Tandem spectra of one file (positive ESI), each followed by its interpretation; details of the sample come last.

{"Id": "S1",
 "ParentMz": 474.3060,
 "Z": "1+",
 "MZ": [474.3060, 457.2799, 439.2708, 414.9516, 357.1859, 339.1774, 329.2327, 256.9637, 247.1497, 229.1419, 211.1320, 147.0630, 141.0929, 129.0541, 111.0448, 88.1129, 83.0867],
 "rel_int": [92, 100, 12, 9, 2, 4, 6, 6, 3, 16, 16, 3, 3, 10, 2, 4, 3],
 "annotation": ["C24H44NO8+ (precursor)", "C24H41O8+ (NH3 lost)", "C24H39O7+ (H2O + NH3 lost)", "", "", "", "C18H33O5+", "", "", "C12H21O4+", "C12H19O3+", "", "", "C6H9O3+", "", "", ""]}
Interpretation: Formula C24H40O8 ([M+NH4]+), rings plus double bonds: 5. No structure assigned. Eluted at 58 s.

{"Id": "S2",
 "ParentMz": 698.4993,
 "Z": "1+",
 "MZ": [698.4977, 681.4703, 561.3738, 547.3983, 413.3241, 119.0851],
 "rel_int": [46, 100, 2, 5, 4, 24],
 "annotation": ["C42H68NO7+ (precursor)", "C42H65O7+ (NH3 lost)", "", "C33H55O6+", "", "C9H11+"]}
Interpretation: Best ion formula, uncertain: C42H68NO7+. Eluted at 366 s.

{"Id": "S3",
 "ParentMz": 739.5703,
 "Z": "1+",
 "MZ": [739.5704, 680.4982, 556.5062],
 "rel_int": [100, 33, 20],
 "annotation": ["C40H81N2NaO6P+ (precursor)", "C37H72NNaO6P+ (C3H9N lost)", ""]}
Interpretation: Ion C40H81N2NaO6P+, likely [M+Na]+ of C40H81N2O6P; structure open. Class: Sphingolipids. Eluted at 383 s.

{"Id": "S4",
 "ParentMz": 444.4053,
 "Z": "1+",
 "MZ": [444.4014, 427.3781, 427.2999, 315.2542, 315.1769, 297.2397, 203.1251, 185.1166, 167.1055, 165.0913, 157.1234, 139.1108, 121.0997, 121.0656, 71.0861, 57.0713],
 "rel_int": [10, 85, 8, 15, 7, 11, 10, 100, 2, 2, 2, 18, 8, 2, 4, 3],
 "annotation": ["C26H54NO4+ (precursor)", "C26H51O4+ (NH3 lost)", "", "C18H35O4+", "", "", "", "C10H17O3+", "", "", "", "C9H15O+", "", "", "", ""]}
Interpretation: Ion C26H54NO4+, likely [M+NH4]+ of C26H50O4; structure open. Class: Fatty Acyls. Eluted at 333 s.
Chance of each structure for C26H50O4 [M+NH4]+: Dioctyl sebacate, CCCCCCCCOC(=O)CCCCCCCCC(=O)OCCCCCCCC: 0.30; bis (2ethylhexyl) sebacate, CCCCC(CC)COC(=O)CCCCCCCCC(=O)OCC(CC)CCCC: 0.09; bis(6-methylheptyl) decanedioate, CC(C)CCCCCOC(=O)CCCCCCCCC(=O)OCCCCCC(C)C: 0.07; something else: 0.54

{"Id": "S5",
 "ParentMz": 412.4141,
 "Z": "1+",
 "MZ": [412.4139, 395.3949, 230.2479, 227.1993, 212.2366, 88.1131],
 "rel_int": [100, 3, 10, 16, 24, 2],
 "annotation": ["C26H54NO2+ (precursor)", "", "C14H32NO+", "C14H27O2+", "C14H30N+", ""]}
Interpretation: Ion C26H54NO2+, likely [M+H]+ of C26H53NO2; structure open. Class: Fatty Acyls. Eluted at 351 s.
Chance of each structure for C26H53NO2 [M+H]+: CCCCCCCCCCCCNCCOC(=O)CCCCCCCCCCC (in silico): 0.14; something else: 0.86

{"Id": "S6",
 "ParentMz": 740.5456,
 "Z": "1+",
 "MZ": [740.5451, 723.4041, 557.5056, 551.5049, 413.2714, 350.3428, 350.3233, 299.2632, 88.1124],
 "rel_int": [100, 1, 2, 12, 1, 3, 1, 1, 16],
 "annotation": ["C38H79NO10P+ (precursor)", "", "C34H70O3P+", "C35H67O4+", "", "C23H44NO+", "", "", "C5H14N+"]}
Interpretation: The ion is best explained as C38H79NO10P+. Eluted at 344 s.

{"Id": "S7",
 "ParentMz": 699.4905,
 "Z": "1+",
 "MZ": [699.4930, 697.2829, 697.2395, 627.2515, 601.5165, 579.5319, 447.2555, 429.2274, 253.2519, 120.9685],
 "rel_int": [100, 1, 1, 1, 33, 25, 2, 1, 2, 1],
 "annotation": ["C37H73NaO8P+ (precursor)", "", "", "", "C37H70NaO4+ (H3PO4 lost)", "C35H72NaO4+", "", "", "C17H33O+", ""]}
Interpretation: Ion C37H73NaO8P+, likely [M+Na]+ of C37H73O8P; structure open. Eluted at 420 s.

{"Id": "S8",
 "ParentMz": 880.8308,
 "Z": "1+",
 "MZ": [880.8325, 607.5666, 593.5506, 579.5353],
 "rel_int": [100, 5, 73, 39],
 "annotation": ["C55H110NO6+ (precursor)", "C39H75O4+", "C38H73O4+", "C37H71O4+"]}
Interpretation: Ion C55H110NO6+, likely [M+NH4]+ of C55H106O6; structure open. Eluted at 659 s.

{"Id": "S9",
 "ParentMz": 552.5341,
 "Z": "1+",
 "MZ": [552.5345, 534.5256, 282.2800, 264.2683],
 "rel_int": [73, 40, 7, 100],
 "annotation": ["C35H70NO3+ (precursor)", "C35H68NO2+ (H2O lost)", "C18H36NO+", "C18H34N+"]}
Interpretation: Ion C35H70NO3+, likely [M+H]+ of C35H69NO3; structure open. Class: Sphingolipids. Eluted at 469 s.

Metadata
Material: lipid standards
Run type: standard
Method: positive mode
Title: Metabolomics Workbench ST000669 - GNPS - Characterization of Retinal Exudates in Coats Disease - lipid profile
Accession: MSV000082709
